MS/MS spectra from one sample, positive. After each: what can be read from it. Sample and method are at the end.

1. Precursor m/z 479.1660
above 25% of base peak:
229.083 [C12H14NaO3+],261.073 [C12H14NaO5+],273.073 [C13H14NaO5+],479.166 [C25H28NaO8+ precursor]
below 25%:
119.085,193.085,205.085 [C12H13O3+],207.101,215.067 [C11H12NaO3+],227.067,230.086,257.210,262.076,270.109,274.076,275.117,283.154,299.148,393.169 [C24H25O5+ (CH3NaO3 lost)],411.179 [C24H27O6+ (CHNaO2 lost)],415.150,433.161 [C24H26NaO6+ (CH2O2 lost)]
-> Likely formula C25H28O8 ([M+Na]+, ion C25H28NaO8+). Confidence 0.99. Elutes at 6.8 min.

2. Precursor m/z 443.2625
above 25% of base peak:
75.044 [C3H7O2+],95.085 [C7H11+],103.039 [C4H7O3+],159.028 [C6H7O5+]
below 25%:
55.018 [C3H3O+],57.034 [C3H5O+],57.070 [C4H9+],69.070 [C5H9+],81.070 [C6H9+],83.085 [C6H11+],85.028 [C4H5O2+],97.101 [C7H13+],109.101 [C8H13+],121.101 [C9H13+],123.117 [C9H15+],131.034 [C5H7O4+],139.112 [C9H15O+],141.018 [C6H5O4+],161.132 [C12H17+],214.107,425.253 [C23H37O7+ (H2O lost)],426.096
-> Ion formula probably C23H39O8+. Confidence 0.81. Elutes at 6.8 min.

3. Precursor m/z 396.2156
above 25% of base peak:
216.065 [C12H10NO3+],248.055,296.127 [C18H18NO3+],322.143 [C20H20NO3+ (C4H10O lost)],378.205 [C24H28NO3+ (H2O lost)]
below 25%:
69.070 [C5H9+],81.070 [C6H9+],83.085 [C6H11+],95.085 [C7H11+],117.054 [C5H9O3+],121.101 [C9H13+],135.117 [C10H15+],204.065 [C11H10NO3+],230.081 [C13H12NO3+],242.081 [C14H12NO3+],244.096 [C14H14NO3+],256.096 [C15H14NO3+],272.091 [C15H14NO4+],298.107 [C17H16NO4+ (C7H14 lost)],336.158 [C21H22NO3+ (C3H8O lost)],379.208,396.216 [C24H30NO4+ precursor]
-> Composition C24H30NO4+; not identified further. Confidence 0.99. Elutes at 6.8 min.

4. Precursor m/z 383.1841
above 25% of base peak:
312.135 [C19H20O4+•],383.184 [C23H27O5+ precursor]
below 25%:
139.039 [C7H7O3+],163.075,177.090 [C11H13O2+],189.091 [C12H13O2+],191.106 [C12H15O2+],205.086 [C12H13O3+],207.101 [C12H15O3+],285.112,295.132 [C19H19O3+ (C4H8O2 lost)],296.133,297.111 [C18H17O4+ (C5H10O lost)],311.127 [C19H19O4+ (C4H8O lost)],313.138,338.149,339.158 [C21H23O4+ (C2H4O lost)],340.164,350.150,365.174 [C23H25O4+ (H2O lost)],366.173,366.206
-> Composition C23H27O5+; not identified further. Confidence 0.93. Elutes at 6.9 min.

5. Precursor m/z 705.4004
above 25% of base peak:
543.349 [C27H52NaO9+],705.401 [C33H62NaO14+ precursor]
below 25%:
71.086,86.096,89.060,133.086,184.073,185.042,259.078,278.175,347.094 [C12H20NaO10+],421.133,544.353
-> Likely formula C33H62O14 ([M+Na]+, ion C33H62NaO14+). Class: Glycerolipids. Confidence 0.98. Elutes at 7.0 min.

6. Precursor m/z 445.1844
above 25% of base peak:
427.174 [C24H27O7+ (H2O lost)],445.184 [C24H29O8+ precursor]
below 25%:
113.059,214.106,297.147,311.091,311.163,312.098,325.106 [C19H17O5+],326.109,339.158,357.169,367.153 [C22H23O5+ (C2H6O3 lost)],368.157,383.148 [C22H23O6+ (C2H6O2 lost)],385.163 [C22H25O6+ (C2H4O2 lost)],403.174,409.163,410.174,428.177
-> Composition C24H29O8+; not identified further. Confidence 0.95. Elutes at 7.0 min.

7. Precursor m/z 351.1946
above 25% of base peak:
83.049 [C5H7O+],139.039 [C7H7O3+],179.070 [C10H11O3+],197.132 [C15H17+],351.194 [C23H27O3+ precursor]
below 25%:
119.085 [C9H11+],123.080 [C8H11O+],133.101 [C10H13+],151.075 [C9H11O2+],157.101 [C12H13+],159.116 [C12H15+],167.070 [C9H11O3+],171.116 [C13H15+],172.124 [C13H16+•],183.116 [C14H15+],185.132 [C14H17+],193.085 [C11H13O3+],198.139 [C15H18+•],211.148 [C16H19+],216.065,230.081,296.127
-> Ion formula probably C23H27O3+. Confidence 0.89. Elutes at 7.1 min.

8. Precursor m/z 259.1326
above 25% of base peak:
105.070 [C8H9+],139.039 [C7H7O3+],167.070 [C9H11O3+ (C7H8 lost)],259.132 [C16H19O3+ precursor]
below 25%:
83.049 [C5H7O+],91.054 [C7H7+],93.070 [C7H9+],119.085 [C9H11+],125.059 [C7H9O2+],139.075 [C8H11O2+],147.080 [C10H11O+],153.054 [C8H9O3+],171.116 [C13H15+ (C3H4O3 lost)],181.101 [C14H13+ (C2H6O3 lost)],183.116 [C14H15+ (C2H4O3 lost)],199.111 [C14H15O+ (C2H4O2 lost)],200.119 [C14H16O+•],217.085 [C13H13O3+ (C3H6 lost)],226.098 [C15H14O2+•],227.106 [C15H15O2+ (CH4O lost)],231.138 [C15H19O2+ (CO lost)],241.122 [C16H17O2+ (H2O lost)]
-> Composition C16H19O3+; not identified further. Confidence 1.00. Elutes at 7.1 min.

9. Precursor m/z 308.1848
above 25% of base peak:
186.039,198.076 [C9H12NO4+],230.117 [C14H16NO2+ (C3H10O2 lost)],290.174 [C17H24NO3+ (H2O lost)],308.185 [C17H26NO4+ precursor]
below 25%:
69.070 [C5H9+],95.085 [C7H11+],142.050 [C6H8NO3+],154.049 [C7H8NO3+],168.029 [C7H6NO4+],168.065 [C8H10NO3+],180.065 [C9H10NO3+],189.078,202.086,203.093,210.076 [C10H12NO4+ (C7H14 lost)],220.096 [C12H14NO3+ (C5H12O lost)],234.112 [C13H16NO3+ (C4H10O lost)],238.107 [C12H16NO4+ (C5H10 lost)],244.133 [C15H18NO2+ (C2H8O2 lost)],259.156 [C16H21NO2+•],291.178
-> Likely formula C17H25NO4 ([M+H]+, ion C17H26NO4+). Confidence 0.98. Elutes at 7.1 min.

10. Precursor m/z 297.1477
above 25% of base peak:
143.085 [C11H11+],297.148 [C19H21O3+ precursor]
below 25%:
83.049 [C5H7O+],119.085 [C9H11+],139.039 [C7H7O3+],140.034,144.093,157.101 [C12H13+],185.096 [C13H13O+],191.070 [C11H11O3+],195.116 [C15H15+],206.109 [C16H14+•],209.132 [C16H17+ (C3H4O3 lost)],219.116 [C17H15+ (C2H6O3 lost)],221.132 [C17H17+ (C2H4O3 lost)],223.111 [C16H15O+ (C3H6O2 lost)],236.119,237.127 [C17H17O+ (C2H4O2 lost)],238.134 [C17H18O+•],247.111 [C18H15O+ (CH6O2 lost)],251.142 [C18H19O+ (CH2O2 lost)],265.122 [C18H17O2+ (CH4O lost)]
-> Composition C19H21O3+; not identified further. Confidence 0.98. Elutes at 7.1 min.

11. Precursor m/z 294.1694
above 25% of base peak:
294.169 [C16H24NO4+ precursor]
below 25%:
69.070 [C5H9+],81.070 [C6H9+],93.070 [C7H9+],95.049 [C6H7O+],95.085 [C7H11+],109.101 [C8H13+],121.101 [C9H13+],137.132 [C10H17+],140.034 [C6H6NO3+],151.111 [C10H15O+],154.050 [C7H8NO3+],163.111 [C11H15O+],166.050 [C8H8NO3+],168.065 [C8H10NO3+],180.065 [C9H10NO3+],182.081 [C9H12NO3+],194.081 [C10H12NO3+],223.133 [C13H19O3+ (C3H5NO lost)],258.084,275.200,276.159 [C16H22NO3+ (H2O lost)]
-> Composition C16H24NO4+; not identified further. Confidence 1.00. Elutes at 7.1 min.

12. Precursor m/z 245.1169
above 25% of base peak:
245.116 [C15H17O3+ precursor]
below 25%:
79.054 [C6H7+],81.070 [C6H9+],91.054 [C7H7+],93.070 [C7H9+],95.085 [C7H11+],105.070 [C8H9+],121.101 [C9H13+],133.065 [C9H9O+],133.101 [C10H13+],139.039 [C7H7O3+],147.117 [C11H15+ (C4H2O3 lost)],157.101 [C12H13+ (C3H4O3 lost)],161.132 [C12H17+ (C3O3 lost)],167.069 [C9H11O3+ (C6H6 lost)],185.096 [C13H13O+ (C2H4O2 lost)],186.062,186.103 [C13H14O+•],202.099 [C13H14O2+•],213.088,217.122 [C14H17O2+ (CO lost)],227.107 [C15H15O2+ (H2O lost)]
-> Composition C15H17O3+; not identified further. Confidence 0.99. Elutes at 7.2 min.

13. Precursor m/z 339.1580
above 25% of base peak:
83.049 [C5H7O+],139.039 [C7H7O3+],143.085 [C11H11+],159.080 [C11H11O+],160.088 [C11H12O+•],167.070 [C9H11O3+],185.096 [C13H13O+],259.096 [C15H15O4+ (C6H8 lost)],297.148 [C19H21O3+ (C2H2O lost)],339.158 [C21H23O4+ precursor]
below 25%:
81.070 [C6H9+],95.049 [C6H7O+],125.023 [C6H5O3+],135.116 [C10H15+],145.101 [C11H13+],151.075 [C9H11O2+],157.101 [C12H13+],161.096 [C11H13O+],173.132 [C13H17+],179.070 [C10H11O3+],191.070 [C11H11O3+],281.116 [C18H17O3+ (C3H6O lost)]
-> Ion formula probably C21H23O4+. Confidence 0.63. Elutes at 7.2 min.

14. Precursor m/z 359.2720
above 25% of base peak:
149.074 [C5H13N2OS+],211.205 [C14H27O+],282.242 [C17H32NO2+ (C2H7NS lost)],359.273 [C19H39N2O2S+ precursor]
below 25%:
57.070 [C4H9+],71.085 [C5H11+],72.044 [C3H6NO+],78.037 [C2H8NS+],81.070 [C6H9+],85.101 [C6H13+],95.085 [C7H11+],102.037 [C4H8NS+],109.101 [C8H13+],114.037 [C5H8NS+],120.047 [C4H10NOS+],131.063 [C5H11N2S+],132.047 [C5H10NOS+],170.117 [C9H16NO2+],214.107,240.232 [C15H30NO+],283.245,340.226
-> Likely formula C19H38N2O2S ([M+H]+, ion C19H39N2O2S+). Confidence 0.91. Elutes at 7.4 min.
Candidates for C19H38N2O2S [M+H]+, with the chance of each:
  CCCCCCCCCCCCCC(=O)NCCC(=O)NCCS (in silico) (0.20)
  none of these (0.80)

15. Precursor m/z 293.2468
above 25% of base peak:
67.054 [C5H7+],81.070 [C6H9+],95.085 [C7H11+],109.101 [C8H13+],123.117 [C9H15+],140.034,257.080,293.244 [C19H33O2+ precursor]
below 25%:
69.070 [C5H9+],93.070 [C7H9+],107.085 [C8H11+],121.101 [C9H13+],135.117 [C10H15+],137.132 [C10H17+],151.148 [C11H19+],154.049,173.132,229.085,243.210 [C18H27+ (CH6O2 lost)],261.221 [C18H29O+ (CH4O lost)],275.091,276.159
-> Composition C19H33O2+; not identified further. Confidence 0.99. Elutes at 7.5 min.

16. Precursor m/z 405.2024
above 25% of base peak:
405.202 [C24H30NaO4+ precursor]
below 25%:
129.018 [C5H5O4+],130.021,139.002,157.013,162.028,185.080 [C9H13O4+],186.084,188.044,241.083 [C13H14NaO3+],265.082 [C15H14NaO3+],278.175,279.098 [C16H16NaO3+],280.103,285.109 [C15H18NaO4+],293.114 [C17H18NaO3+],294.121,295.129 [C17H20NaO3+],299.125 [C16H20NaO4+],320.125,331.172,375.193 [C23H28NaO3+ (CH2O lost)]
-> Likely formula C24H30O4 ([M+Na]+, ion C24H30NaO4+). Confidence 0.99. Elutes at 7.5 min.

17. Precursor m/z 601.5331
above 25% of base peak:
81.070 [C6H9+],95.085 [C7H11+],107.085 [C8H11+],109.101 [C8H13+],119.085 [C9H11+],121.101 [C9H13+],123.117 [C9H15+],127.111 [C8H15O+],133.101 [C10H13+],135.117 [C10H15+],147.116 [C11H15+],149.132 [C11H17+],159.116 [C12H15+],161.132 [C12H17+],163.148 [C12H19+],173.132 [C13H17+],175.148 [C13H19+],189.163 [C14H21+],203.179 [C15H23+],229.195 [C17H25+],231.210 [C17H27+],601.533 [C43H69O+ precursor]
-> Level 4: C43H69O+. Elutes at 7.9 min.

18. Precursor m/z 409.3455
above 25% of base peak:
69.070 [C5H9+],83.085 [C6H11+]
below 25%:
55.054 [C4H7+],57.070 [C4H9+],70.073,81.070 [C6H9+],84.089,95.085 [C7H11+],97.101 [C7H13+],109.101,123.117,139.148 [C10H19+],173.096 [C12H13O+],199.148,211.148 [C16H19+],214.107,229.159,251.179,269.189,293.225,311.237,409.348 [C29H45O+ precursor]
-> Composition C29H45O+; not identified further. Confidence 0.92. Elutes at 8.0 min.

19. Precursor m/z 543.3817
above 25% of base peak:
149.074 [C5H13N2OS+],336.289 [C21H38NO2+],413.319 [C23H45N2O2S+],525.371 [C29H53N2O4S+ (H2O lost)]
below 25%:
69.070 [C5H9+],72.044 [C3H6NO+],78.037 [C2H8NS+],81.070 [C6H9+],83.085 [C6H11+],95.085 [C7H11+],97.101 [C7H13+],102.037 [C4H8NS+],114.037 [C5H8NS+],131.063 [C5H11N2S+],132.048 [C5H10NOS+],142.086 [C7H12NO2+],184.097 [C9H14NO3+],261.126,265.252 [C18H33O+],294.279 [C19H36NO+],414.322,526.374
-> Likely formula C29H54N2O5S ([M+H]+, ion C29H55N2O5S+). Confidence 0.93. Elutes at 8.2 min.
Candidates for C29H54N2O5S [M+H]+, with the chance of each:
  CCCCCCCCC=CCCCCCCCC(=O)SCCNC(=O)CCNC(=O)C(O)C(C)(C)CO (in silico) (0.11)
  none of these (0.89)

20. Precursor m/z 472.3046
above 25% of base peak:
107.085 [C8H11+],121.101 [C9H13+],163.148 [C12H19+]
below 25%:
69.070 [C5H9+],81.070 [C6H9+],83.085 [C6H11+],93.070 [C7H9+],95.085 [C7H11+],109.101 [C8H13+],111.080 [C7H11O+],123.117 [C9H15+],135.117 [C10H15+],144.029 [C5H6NO4+],149.132 [C11H17+],164.151,170.117 [C9H16NO2+],188.018,214.107 [C10H16NO4+],288.158 [C17H22NO3+],292.154 [C16H22NO4+],310.164 [C16H24NO5+],454.294 [C28H40NO4+ (H2O lost)]
-> Composition C28H42NO5+; not identified further. Confidence 0.96. Elutes at 8.4 min.

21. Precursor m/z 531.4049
above 25% of base peak:
67.054 [C5H7+],81.070 [C6H9+],93.070 [C7H9+],95.085 [C7H11+],107.085 [C8H11+],149.132 [C11H17+],531.404 [C33H55O5+ precursor]
below 25%:
55.054 [C4H7+],69.070 [C5H9+],79.054 [C6H7+],83.085 [C6H11+],91.054 [C7H7+],105.070 [C8H9+],109.101 [C8H13+],119.085 [C9H11+],121.101 [C9H13+],123.117 [C9H15+],131.085 [C10H11+],133.101 [C10H13+],135.117 [C10H15+],159.116 [C12H15+],299.069
-> Composition C33H55O5+; not identified further. Confidence 0.99. Elutes at 8.6 min.

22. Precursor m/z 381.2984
above 25% of base peak:
69.070 [C5H9+],81.070 [C6H9+],83.085 [C6H11+],95.085 [C7H11+],381.299 [C23H41O4+ precursor]
below 25%:
55.054 [C4H7+],57.034 [C3H5O+],57.070 [C4H9+],67.054 [C5H7+],71.085 [C5H11+],79.054 [C6H7+],93.070 [C7H9+],97.101 [C7H13+],107.085 [C8H11+],109.101 [C8H13+],111.117 [C8H15+],121.101 [C9H13+],123.117 [C9H15+],135.117 [C10H15+],149.132 [C11H17+],247.241 [C18H31+],265.252 [C18H33O+]
-> Composition C23H41O4+; not identified further. Class: Glycerolipids. Confidence 1.00. Elutes at 8.7 min.

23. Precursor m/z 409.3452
above 25% of base peak:
69.070 [C5H9+],83.085 [C6H11+]
below 25%:
55.054 [C4H7+],57.070 [C4H9+],70.073,81.070 [C6H9+],84.089,95.085,97.101 [C7H13+],109.101,121.101,125.059,139.148 [C10H19+],185.132,199.148,211.148 [C16H19+],251.178,284.176,293.225,311.236,391.336,409.346 [C29H45O+ precursor]
-> Composition C29H45O+; not identified further. Class: Steroids and steroid derivatives. Confidence 0.92. Elutes at 9.1 min.

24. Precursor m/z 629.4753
above 25% of base peak:
67.054 [C5H7+],69.070 [C5H9+],81.070 [C6H9+],83.085 [C6H11+],93.070 [C7H9+],95.085 [C7H11+],105.070 [C8H9+],107.085 [C8H11+],109.101 [C8H13+],119.085 [C9H11+],121.101 [C9H13+],123.117 [C9H15+],133.101 [C10H13+],135.117 [C10H15+],147.117 [C11H15+],149.132 [C11H17+],159.116 [C12H15+],163.148 [C12H19+],275.200 [C18H27O2+],337.272,611.465,629.471 [C39H65O6+ precursor]
-> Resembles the [M+H]+ spectrum of DG 36:6 (m/z 613.4827); the precursor differs by +O. That gives C39H64O6 ([M+H]+). Likely change: an extra oxygen (hydroxylated or oxidized form). The link is tentative. Elutes at 9.2 min.

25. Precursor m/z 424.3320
above 25% of base peak:
164.083 [C10H12O2+•],165.091 [C10H13O2+],424.332 [C29H44O2+ precursor]
below 25%:
69.070 [C5H9+],81.070 [C6H9+],85.065 [C5H9O+],93.070 [C7H9+],95.085 [C7H11+],107.085 [C8H11+],109.101 [C8H13+],121.101 [C9H13+],123.117 [C9H15+],135.117 [C10H15+],149.132,166.094,177.091,179.107,191.106,203.106 [C13H15O2+],205.122 [C13H17O2+],217.122,220.145
-> Formula only (level 4): ion C29H44O2+; adduct uncertain. Elutes at 9.6 min.

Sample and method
Species named by the depositors: Alternaria
MS platform: Q Exactive
Study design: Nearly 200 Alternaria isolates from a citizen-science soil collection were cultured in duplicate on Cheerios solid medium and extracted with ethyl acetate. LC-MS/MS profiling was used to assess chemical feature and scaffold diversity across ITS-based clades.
Time: 3 weeks
Method: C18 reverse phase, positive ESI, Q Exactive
Material: fungal culture extract
Extract: ethyl acetate
Study: Chemical and Genetic Fungal Diversity
Keywords: LCMS, ALTERNARIA
MassIVE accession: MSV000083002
